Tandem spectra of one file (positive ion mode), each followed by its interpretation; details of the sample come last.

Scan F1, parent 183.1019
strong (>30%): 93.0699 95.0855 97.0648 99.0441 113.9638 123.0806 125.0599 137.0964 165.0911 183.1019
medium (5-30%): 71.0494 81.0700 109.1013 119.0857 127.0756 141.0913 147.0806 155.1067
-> Ion formula C10H15O3+; adduct and structure open. Estimated probability 1.00. RT = 1.7 min.
Fragment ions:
  71.0494: C4H7O+
  81.0700: C6H9+
  93.0699: C7H9+
  95.0855: C7H11+
  97.0648: C6H9O+
  99.0441: C5H7O2+
  109.1013: C8H13+
  119.0857: C9H11+
  123.0806: C8H11O+
  125.0599: C7H9O2+
  127.0756: C7H11O2+
  137.0964: C9H13O+
  141.0913: C8H13O2+
  147.0806: C10H11O+
  155.1067: C9H15O2+
  165.0911: C10H13O2+
  183.1019: C10H15O3+ (precursor)

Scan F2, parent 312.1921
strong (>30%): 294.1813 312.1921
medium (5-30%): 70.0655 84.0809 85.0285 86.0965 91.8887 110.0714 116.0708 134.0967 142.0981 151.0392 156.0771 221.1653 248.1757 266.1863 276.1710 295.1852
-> Ion C15H26N3O4+, likely [M+H]+ of C15H25N3O4; structure open. Class: Carboxylic acids and derivatives. Estimated probability 0.90. RT = 1.8 min.
Fragment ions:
  70.0655: C4H8N+
  84.0809: C5H10N+
  85.0285: C4H5O2+
  86.0965: C5H12N+
  110.0714: C5H8N3+
  116.0708: C5H10NO2+
  134.0967: C9H12N+
  142.0981: C6H12N3O+
  151.0392: C8H7O3+
  156.0771: C6H10N3O2+
  221.1653: C13H21N2O+
  248.1757: C14H22N3O+
  266.1863: C14H24N3O2+
  276.1710: C15H22N3O2+
  294.1813: C15H24N3O3+
  312.1921: C15H26N3O4+ (precursor)
Structure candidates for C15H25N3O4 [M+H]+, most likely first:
  CCCCCC1OC(O)CC1n1cnc(CC(N)C(=O)O)c1, p=19%
  other, p=81%

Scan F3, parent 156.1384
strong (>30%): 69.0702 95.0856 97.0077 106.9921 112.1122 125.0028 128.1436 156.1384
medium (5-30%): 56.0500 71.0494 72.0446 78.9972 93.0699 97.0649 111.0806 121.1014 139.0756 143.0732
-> Ion formula C9H18NO+; adduct and structure open. Estimated probability 0.97. RT = 2.1 min.
Fragment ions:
  56.0500: C3H6N+
  69.0702: C5H9+
  71.0494: C4H7O+
  72.0446: C3H6NO+
  93.0699: C7H9+
  95.0856: C7H11+
  97.0649: C6H9O+
  111.0806: C7H11O+
  112.1122: C7H14N+
  121.1014: C9H13+
  128.1436: C8H18N+
  156.1384: C9H18NO+ (precursor)

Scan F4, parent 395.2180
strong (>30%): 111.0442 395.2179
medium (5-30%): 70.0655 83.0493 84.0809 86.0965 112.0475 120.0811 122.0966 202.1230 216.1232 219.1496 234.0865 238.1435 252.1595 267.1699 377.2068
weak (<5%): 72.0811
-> Ion C20H31N2O6+, likely [M+H]+ of C20H30N2O6; structure open. Estimated probability 0.93. RT = 2.2 min.
Fragment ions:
  70.0655: C4H8N+
  72.0811: C4H10N+
  83.0493: C5H7O+
  84.0809: C5H10N+
  86.0965: C5H12N+
  111.0442: C6H7O2+
  120.0811: C8H10N+
  122.0966: C8H12N+
  202.1230: C13H16NO+
  216.1232: C10H18NO4+
  219.1496: C13H19N2O+
  238.1435: C13H20NO3+
  252.1595: C14H22NO3+
  267.1699: C14H23N2O3+
  377.2068: C20H29N2O5+
  395.2179: C20H31N2O6+ (precursor)

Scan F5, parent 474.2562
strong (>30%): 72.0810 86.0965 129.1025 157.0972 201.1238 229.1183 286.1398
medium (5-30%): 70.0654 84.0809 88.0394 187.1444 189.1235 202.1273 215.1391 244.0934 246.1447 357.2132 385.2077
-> Ion C20H36N5O8+, likely [M+H]+ of C20H35N5O8; structure open. Class: Polypeptides. Estimated probability 0.98. RT = 2.2 min.
Fragment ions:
  70.0654: C4H8N+
  72.0810: C4H10N+
  84.0809: C5H10N+
  86.0965: C5H12N+
  88.0394: C3H6NO2+
  129.1025: C6H13N2O+
  157.0972: C7H13N2O2+
  187.1444: C9H19N2O2+
  189.1235: C8H17N2O3+
  201.1238: C9H17N2O3+
  215.1391: C10H19N2O3+
  229.1183: C10H17N2O4+
  244.0934: C9H14N3O5+
  246.1447: C10H20N3O4+
  286.1398: C12H20N3O5+
  357.2132: C16H29N4O5+
  385.2077: C17H29N4O6+

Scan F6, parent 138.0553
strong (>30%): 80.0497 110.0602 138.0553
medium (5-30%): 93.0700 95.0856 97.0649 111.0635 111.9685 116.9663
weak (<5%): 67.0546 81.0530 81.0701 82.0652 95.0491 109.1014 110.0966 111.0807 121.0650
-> Ion formula C7H8NO2+; adduct and structure open. Estimated probability 0.94. RT = 2.3 min.
Fragment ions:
  80.0497: C5H6N+
  110.0602: C6H8NO+
  138.0553: C7H8NO2+ (precursor)

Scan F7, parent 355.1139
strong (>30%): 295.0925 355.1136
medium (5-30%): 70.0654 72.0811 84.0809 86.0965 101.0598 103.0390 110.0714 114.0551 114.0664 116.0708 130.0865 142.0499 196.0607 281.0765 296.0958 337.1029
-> Formula C15H18N2O8 ([M+H]+), rings plus double bonds: 8. No structure assigned. RT = 2.3 min.
Fragment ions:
  70.0654: C4H8N+
  72.0811: C4H10N+
  84.0809: C5H10N+
  86.0965: C5H12N+
  101.0598: C5H9O2+
  103.0390: C4H7O3+
  114.0551: C5H8NO2+
  116.0708: C5H10NO2+
  130.0865: C6H12NO2+
  142.0499: C6H8NO3+
  196.0607: C9H10NO4+
  281.0765: C12H13N2O6+
  295.0925: C13H15N2O6+
  337.1029: C15H17N2O7+
  355.1136: C15H19N2O8+ (precursor)

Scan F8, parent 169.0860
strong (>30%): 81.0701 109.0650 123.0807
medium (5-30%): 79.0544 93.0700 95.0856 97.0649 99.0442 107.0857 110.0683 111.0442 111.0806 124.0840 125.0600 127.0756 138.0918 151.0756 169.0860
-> No annotation. RT = 2.3 min

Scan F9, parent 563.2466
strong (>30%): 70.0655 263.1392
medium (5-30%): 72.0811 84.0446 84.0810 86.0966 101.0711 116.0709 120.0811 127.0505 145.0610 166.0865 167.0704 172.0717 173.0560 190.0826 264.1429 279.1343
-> Ion formula C25H35N6O9+; adduct and structure open. Estimated probability 0.99. RT = 2.4 min.
Fragment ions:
  70.0655: C4H8N+
  72.0811: C4H10N+
  84.0446: C4H6NO+
  84.0810: C5H10N+
  86.0966: C5H12N+
  101.0711: C4H9N2O+
  116.0709: C5H10NO2+
  120.0811: C8H10N+
  127.0505: C5H7N2O2+
  145.0610: C5H9N2O3+
  166.0865: C9H12NO2+
  167.0704: C9H11O3+
  172.0717: C6H10N3O3+
  173.0560: C6H9N2O4+
  190.0826: C6H12N3O4+
  263.1392: C14H19N2O3+
  279.1343: C14H19N2O4+

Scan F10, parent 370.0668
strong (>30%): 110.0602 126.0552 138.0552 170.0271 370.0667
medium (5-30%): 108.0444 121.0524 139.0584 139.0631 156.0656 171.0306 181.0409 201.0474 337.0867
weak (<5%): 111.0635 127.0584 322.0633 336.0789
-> Ion C15H14F2N3O4S+, likely [M+H]+ of C15H13F2N3O4S; structure open. Class: Benzimidazoles. Estimated probability 0.98. RT = 2.6 min.
Fragment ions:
  108.0444: C6H6NO+
  110.0602: C6H8NO+
  126.0552: C6H8NO2+
  138.0552: C7H8NO2+
  181.0409: C8H6FN2O2+
  370.0667: C15H14F2N3O4S+ (precursor)
Structure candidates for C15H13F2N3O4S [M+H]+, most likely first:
  COc1c(CS(=O)c2nc3ccc(OC(F)F)cc3[nH]2)[nH]ccc1=O, p=30%
  COc1c(CSc2nc3cc(O)c(OC(F)F)cc3[nH]2)[nH]ccc1=O (in silico), p=3%
  other, p=67%

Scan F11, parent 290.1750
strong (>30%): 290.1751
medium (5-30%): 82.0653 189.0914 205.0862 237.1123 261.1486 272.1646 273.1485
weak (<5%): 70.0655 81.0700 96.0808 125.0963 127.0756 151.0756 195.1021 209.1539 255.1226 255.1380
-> Ion formula C17H24NO3+; adduct and structure open. Estimated probability 1.00. RT = 2.6 min.
Fragment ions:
  70.0655: C4H8N+
  81.0700: C6H9+
  82.0653: C5H8N+
  96.0808: C6H10N+
  125.0963: C8H13O+
  127.0756: C7H11O2+
  151.0756: C9H11O2+
  189.0914: C12H13O2+
  195.1021: C11H15O3+
  205.0862: C12H13O3+
  209.1539: C13H21O2+
  255.1380: C17H19O2+
  261.1486: C16H21O3+
  272.1646: C17H22NO2+
  273.1485: C17H21O3+
  290.1751: C17H24NO3+ (precursor)

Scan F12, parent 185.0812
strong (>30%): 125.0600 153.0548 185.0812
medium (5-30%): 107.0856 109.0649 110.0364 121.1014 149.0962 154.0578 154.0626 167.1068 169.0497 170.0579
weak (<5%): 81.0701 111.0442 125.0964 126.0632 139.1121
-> Tentative: 3,4,5-Trimethoxyphenol (C9H12O4, [M+H]+), c1(OC)c(OC)cc(O)cc1OC, or a close isomer. (Benzenoids / Phenols). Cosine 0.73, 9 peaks. RT = 2.7 min.
Fragment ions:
  111.0442: C6H7O2+
  125.0600: C7H9O2+
  153.0548: C8H9O3+
  154.0626: C8H10O3+•
  185.0812: C9H13O4+ (precursor)

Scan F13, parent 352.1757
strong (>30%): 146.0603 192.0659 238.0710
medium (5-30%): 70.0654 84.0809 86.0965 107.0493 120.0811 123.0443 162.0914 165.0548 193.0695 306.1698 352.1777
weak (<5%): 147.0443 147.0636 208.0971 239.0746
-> Ion C18H26NO6+, likely [M+H]+ of C18H25NO6; structure open. Class: Carboxylic acids and derivatives. Estimated probability 0.94. RT = 2.7 min.
Fragment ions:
  70.0654: C4H8N+
  84.0809: C5H10N+
  86.0965: C5H12N+
  107.0493: C7H7O+
  120.0811: C8H10N+
  123.0443: C7H7O2+
  146.0603: C9H8NO+
  147.0443: C9H7O2+
  162.0914: C10H12NO+
  165.0548: C9H9O3+
  192.0659: C10H10NO3+
  208.0971: C11H14NO3+
  238.0710: C11H12NO5+
  306.1698: C17H24NO4+
  352.1777: C18H26NO6+ (precursor)

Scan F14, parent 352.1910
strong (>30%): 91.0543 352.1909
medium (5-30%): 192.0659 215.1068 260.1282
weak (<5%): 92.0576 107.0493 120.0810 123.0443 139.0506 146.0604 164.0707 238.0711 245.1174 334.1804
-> Ion formula C22H26NO3+; adduct and structure open. Class: Piperidines. Estimated probability 1.00. RT = 2.9 min.
Fragment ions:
  91.0543: C7H7+
  146.0604: C9H8NO+
  192.0659: C10H10NO3+
  215.1068: C14H15O2+
  260.1282: C15H18NO3+
  352.1909: C22H26NO3+ (precursor)

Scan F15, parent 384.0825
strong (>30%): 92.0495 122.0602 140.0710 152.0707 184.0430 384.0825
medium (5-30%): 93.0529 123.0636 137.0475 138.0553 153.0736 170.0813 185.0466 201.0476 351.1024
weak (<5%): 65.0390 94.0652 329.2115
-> Ion C16H16F2N3O4S+, likely [M+H]+ of C16H15F2N3O4S; structure open. Class: Benzimidazoles. Estimated probability 0.92. RT = 2.9 min.
Fragment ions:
  92.0495: C6H6N+
  122.0602: C7H8NO+
  152.0707: C8H10NO2+
  184.0430: C8H10NO2S+
  384.0825: C16H16F2N3O4S+ (precursor)
Structure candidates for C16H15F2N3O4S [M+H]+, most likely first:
  COc1ccnc(CSn2cnc3c2CCC2=C3OC(F)(F)O2)c1OC, p=16%
  COc1ccnc(CSc2nc3cc(OC(F)F)c(O)cc3[nH]2)c1OC (in silico), p=9%
  Pantoprazole, COc1ccnc(CS(=O)c2nc3cc(OC(F)F)ccc3[nH]2)c1OC, p=4%
  other, p=71%

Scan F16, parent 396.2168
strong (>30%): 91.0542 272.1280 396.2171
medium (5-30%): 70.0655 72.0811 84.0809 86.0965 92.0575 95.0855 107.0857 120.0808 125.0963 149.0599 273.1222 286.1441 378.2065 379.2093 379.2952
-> Ion C24H30NO4+, likely [M+H]+ of C24H29NO4; structure open. Estimated probability 0.81. RT = 3.0 min.
Fragment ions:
  70.0655: C4H8N+
  72.0811: C4H10N+
  84.0809: C5H10N+
  86.0965: C5H12N+
  91.0542: C7H7+
  95.0855: C7H11+
  107.0857: C8H11+
  120.0808: C8H10N+
  125.0963: C8H13O+
  149.0599: C9H9O2+
  272.1280: C16H18NO3+
  286.1441: C17H20NO3+
  378.2065: C24H28NO3+
  396.2171: C24H30NO4+ (precursor)

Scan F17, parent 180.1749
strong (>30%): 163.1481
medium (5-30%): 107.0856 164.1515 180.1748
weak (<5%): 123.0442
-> Ion formula C12H22N+; adduct and structure open. Class: Organonitrogen compounds. Estimated probability 1.00. RT = 3.0 min.
Fragment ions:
  107.0856: C8H11+
  163.1481: C12H19+
  180.1748: C12H22N+ (precursor)

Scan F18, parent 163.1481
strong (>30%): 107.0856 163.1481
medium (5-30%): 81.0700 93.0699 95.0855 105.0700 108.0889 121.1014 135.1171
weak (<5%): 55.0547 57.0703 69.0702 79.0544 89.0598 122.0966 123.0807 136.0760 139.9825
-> Ion formula C12H19+; adduct and structure open. Estimated probability 1.00. RT = 3.0 min.
Fragment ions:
  81.0700: C6H9+
  93.0699: C7H9+
  95.0855: C7H11+
  105.0700: C8H9+
  107.0856: C8H11+
  121.1014: C9H13+
  135.1171: C10H15+
  163.1481: C12H19+ (precursor)

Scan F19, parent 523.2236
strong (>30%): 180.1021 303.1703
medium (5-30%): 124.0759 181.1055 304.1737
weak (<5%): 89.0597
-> No confident match or formula. RT = 3.1 min

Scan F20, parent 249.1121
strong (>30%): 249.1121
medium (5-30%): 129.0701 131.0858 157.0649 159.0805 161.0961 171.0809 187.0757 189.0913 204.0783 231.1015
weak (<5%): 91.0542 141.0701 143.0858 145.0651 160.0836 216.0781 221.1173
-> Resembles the [M+H-H2O]+ spectrum of 1-[3-hydroxy-2-(2-hydroxypropan-2-yl)-2,3-dihydro-1-benzofuran-5-yl]ethanone (CC(=O)c1ccc2c(c1)C(O)C(C(C)(C)O)O2, m/z 219.1016); the precursor differs by +CH2O. Ion formula C14H17O4+. The formula is firmer than the structure. RT = 3.1 min.
Fragment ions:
  91.0542: C7H7+
  129.0701: C10H9+
  131.0858: C10H11+
  141.0701: C11H9+
  145.0651: C10H9O+
  157.0649: C11H9O+
  159.0805: C11H11O+
  161.0961: C11H13O+
  171.0809: C12H11O+
  187.0757: C12H11O2+
  189.0913: C12H13O2+
  204.0783: C12H12O3+•
  216.0781: C13H12O3+•
  231.1015: C14H15O3+
  249.1121: C14H17O4+ (precursor)

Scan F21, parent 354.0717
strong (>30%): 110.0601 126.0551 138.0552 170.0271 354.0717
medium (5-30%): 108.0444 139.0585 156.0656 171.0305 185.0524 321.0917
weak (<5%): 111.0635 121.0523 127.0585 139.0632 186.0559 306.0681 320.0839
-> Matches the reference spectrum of 4'-O-Demethyl pantoprazole sulfide. Formula C15H13F2N3O3S, ion [M+H]+, structure COc1c(CSc2nc3ccc(OC(F)F)cc3[nH]2)[nH]ccc1=O. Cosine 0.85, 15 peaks. RT = 3.2 min.
Fragment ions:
  108.0444: C6H6NO+
  110.0601: C6H8NO+
  126.0551: C6H8NO2+
  138.0552: C7H8NO2+
  170.0271: C7H8NO2S+
  185.0524: C8H7F2N2O+
  306.0681: C14H10F2N3O3+
  320.0839: C15H12F2N3O3+
  354.0717: C15H14F2N3O3S+ (precursor)

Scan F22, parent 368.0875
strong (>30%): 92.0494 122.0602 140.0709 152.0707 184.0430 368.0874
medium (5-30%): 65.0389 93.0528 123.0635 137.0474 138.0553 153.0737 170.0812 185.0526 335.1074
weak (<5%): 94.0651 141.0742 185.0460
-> C16H15F2N3O3S, seen as [M+H]+. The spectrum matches Pantoprazole sulfide, COc1ccnc(CSc2nc3cc(OC(F)F)ccc3[nH]2)c1OC (MSI level 2). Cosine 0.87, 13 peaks. RT = 3.3 min.
Fragment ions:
  92.0494: C6H6N+
  94.0651: C6H8N+
  122.0602: C7H8NO+
  138.0553: C7H8NO2+
  152.0707: C8H10NO2+
  184.0430: C8H10NO2S+
  185.0526: C8H7F2N2O+
  368.0874: C16H16F2N3O3S+ (precursor)

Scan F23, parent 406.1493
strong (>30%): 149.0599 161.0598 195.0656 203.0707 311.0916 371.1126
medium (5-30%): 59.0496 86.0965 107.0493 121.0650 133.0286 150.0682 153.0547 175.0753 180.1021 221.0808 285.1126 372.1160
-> Ion formula C20H24NO8+; adduct and structure open. Estimated probability 0.99. RT = 3.4 min.
Fragment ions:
  59.0496: C3H7O+
  107.0493: C7H7O+
  121.0650: C8H9O+
  133.0286: C8H5O2+
  149.0599: C9H9O2+
  153.0547: C8H9O3+
  161.0598: C10H9O2+
  175.0753: C11H11O2+
  180.1021: C10H14NO2+
  195.0656: C10H11O4+
  203.0707: C12H11O3+
  221.0808: C12H13O4+
  285.1126: C17H17O4+
  311.0916: C18H15O5+
  371.1126: C20H19O7+

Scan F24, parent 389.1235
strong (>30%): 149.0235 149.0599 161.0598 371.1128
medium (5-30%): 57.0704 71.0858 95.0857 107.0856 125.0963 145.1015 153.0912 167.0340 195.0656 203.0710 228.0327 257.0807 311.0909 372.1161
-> Ion formula probably C20H21O8+. Estimated probability 0.71. RT = 3.4 min.
Fragment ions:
  57.0704: C4H9+
  71.0858: C5H11+
  95.0857: C7H11+
  107.0856: C8H11+
  125.0963: C8H13O+
  145.1015: C11H13+
  149.0235: C8H5O3+
  149.0599: C9H9O2+
  153.0912: C9H13O2+
  161.0598: C10H9O2+
  167.0340: C8H7O4+
  195.0656: C10H11O4+
  203.0710: C12H11O3+
  257.0807: C15H13O4+
  311.0909: C18H15O5+
  371.1128: C20H19O7+

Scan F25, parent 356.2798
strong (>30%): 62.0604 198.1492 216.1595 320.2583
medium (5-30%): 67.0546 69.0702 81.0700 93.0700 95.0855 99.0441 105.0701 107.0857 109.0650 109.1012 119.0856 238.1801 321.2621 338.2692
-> Ion formula C20H38NO4+; adduct and structure open. Estimated probability 1.00. RT = 3.5 min.
Fragment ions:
  62.0604: C2H8NO+
  67.0546: C5H7+
  69.0702: C5H9+
  81.0700: C6H9+
  93.0700: C7H9+
  95.0855: C7H11+
  99.0441: C5H7O2+
  105.0701: C8H9+
  107.0857: C8H11+
  109.0650: C7H9O+
  109.1012: C8H13+
  119.0856: C9H11+
  198.1492: C11H20NO2+
  216.1595: C11H22NO3+
  238.1801: C14H24NO2+
  320.2583: C20H34NO2+
  338.2692: C20H36NO3+

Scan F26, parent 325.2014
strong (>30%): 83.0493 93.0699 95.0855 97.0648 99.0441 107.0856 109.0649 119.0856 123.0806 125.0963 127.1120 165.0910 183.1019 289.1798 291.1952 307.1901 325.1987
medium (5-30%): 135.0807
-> Unknown. RT = 3.5 min

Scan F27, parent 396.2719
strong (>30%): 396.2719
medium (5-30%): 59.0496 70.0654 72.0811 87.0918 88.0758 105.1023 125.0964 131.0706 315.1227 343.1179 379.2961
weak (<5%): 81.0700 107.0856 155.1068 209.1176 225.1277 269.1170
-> Ion formula C20H39NNaO5+; adduct and structure open. This ion alone may not settle the call. Estimated probability 0.95. RT = 3.5 min.
Fragment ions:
  59.0496: C3H7O+
  70.0654: C4H8N+
  72.0811: C4H10N+
  81.0700: C6H9+
  88.0758: C4H10NO+
  107.0856: C8H11+
  125.0964: C8H13O+
  131.0706: C6H11O3+
  155.1068: C9H15O2+
  209.1176: C12H17O3+
  396.2719: C20H39NNaO5+ (precursor)

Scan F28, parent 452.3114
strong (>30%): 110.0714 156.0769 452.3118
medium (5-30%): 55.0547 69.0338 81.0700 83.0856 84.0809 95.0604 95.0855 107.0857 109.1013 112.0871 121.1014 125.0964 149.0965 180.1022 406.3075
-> Ion formula probably C24H42N3O5+. Estimated probability 0.57. RT = 3.6 min.
Fragment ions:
  55.0547: C4H7+
  69.0338: C4H5O+
  81.0700: C6H9+
  83.0856: C6H11+
  84.0809: C5H10N+
  95.0604: C5H7N2+
  95.0855: C7H11+
  107.0857: C8H11+
  109.1013: C8H13+
  110.0714: C5H8N3+
  112.0871: C5H10N3+
  121.1014: C9H13+
  125.0964: C8H13O+
  149.0965: C10H13O+
  156.0769: C6H10N3O2+
  180.1022: C10H14NO2+
  406.3075: C23H40N3O3+
  452.3118: C24H42N3O5+ (precursor)

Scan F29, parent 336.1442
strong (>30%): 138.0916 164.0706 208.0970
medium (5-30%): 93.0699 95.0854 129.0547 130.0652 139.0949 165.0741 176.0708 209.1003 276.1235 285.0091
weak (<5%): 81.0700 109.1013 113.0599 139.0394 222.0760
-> Ion formula C17H22NO6+; adduct and structure open. Estimated probability 0.94. RT = 3.6 min.
Fragment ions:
  81.0700: C6H9+
  93.0699: C7H9+
  95.0854: C7H11+
  109.1013: C8H13+
  113.0599: C6H9O2+
  129.0547: C6H9O3+
  130.0652: C9H8N+
  138.0916: C8H12NO+
  139.0394: C7H7O3+
  164.0706: C9H10NO2+
  176.0708: C10H10NO2+
  208.0970: C11H14NO3+
  222.0760: C11H12NO4+
  276.1235: C15H18NO4+
